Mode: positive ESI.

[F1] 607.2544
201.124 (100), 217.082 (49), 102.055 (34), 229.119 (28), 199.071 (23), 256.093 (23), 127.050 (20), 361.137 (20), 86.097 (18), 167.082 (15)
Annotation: Ion C23H39N6O13+, likely [M+H]+ of C23H38N6O13; structure open. Eluted at 1.0 min.
Peak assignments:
- m/z 86.097 C5H12N+
- m/z 102.055 C4H8NO2+
- m/z 127.050 C5H7N2O2+
- m/z 167.082 C8H11N2O2+
- m/z 199.071 C8H11N2O4+
- m/z 201.124 C9H17N2O3+
- m/z 217.082 C8H13N2O5+
- m/z 229.119 C10H17N2O4+
- m/z 256.093 C10H14N3O5+
- m/z 361.137 C13H21N4O8+

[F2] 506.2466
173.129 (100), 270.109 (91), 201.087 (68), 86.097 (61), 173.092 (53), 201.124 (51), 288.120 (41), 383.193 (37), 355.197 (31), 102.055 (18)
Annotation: Ion C20H36N5O10+, likely [M+H]+ of C20H35N5O10; structure open. Eluted at 1.0 min.
Candidates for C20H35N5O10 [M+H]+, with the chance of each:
- CCC(C)C(NC(=O)C(CO)NC(=O)C(CCC(=O)O)NC(=O)C(C)N)C(=O)NC(CO)C(=O)O (in silico), p=0.15
- other, p=0.85
Peak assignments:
- m/z 86.097 C5H12N+
- m/z 102.055 C4H8NO2+
- m/z 173.092 C7H13N2O3+
- m/z 173.129 C8H17N2O2+
- m/z 201.087 C8H13N2O4+
- m/z 201.124 C9H17N2O3+
- m/z 270.109 C11H16N3O5+

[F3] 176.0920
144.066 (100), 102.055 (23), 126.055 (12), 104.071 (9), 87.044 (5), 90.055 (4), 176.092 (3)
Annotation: Ion C7H14NO4+, likely [M+H]+ of C7H13NO4; structure open. Eluted at 1.0 min.
Candidates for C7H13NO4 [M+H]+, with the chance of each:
- COC(=O)CCNC(=O)C(C)O (in silico), p=0.14
- other, p=0.86
Peak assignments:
- m/z 87.044 C4H7O2+ (C3H7NO2 lost)
- m/z 90.055 C3H8NO2+ (C4H6O2 lost)
- m/z 102.055 C4H8NO2+ (C3H6O2 lost)
- m/z 104.071 C4H10NO2+ (C3H4O2 lost)
- m/z 126.055 C6H8NO2+ (CH6O2 lost)
- m/z 144.066 C6H10NO3+ (CH4O lost)
- m/z 176.092 C7H14NO4+ precursor

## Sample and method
Organism: Mus musculus
MS platform: Q Exactive
Study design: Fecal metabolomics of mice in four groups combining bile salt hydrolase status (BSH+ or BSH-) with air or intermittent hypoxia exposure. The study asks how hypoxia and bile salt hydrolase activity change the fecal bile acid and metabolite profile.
Material: feces
Title: IHCair BSH mouse fecal QE
MassIVE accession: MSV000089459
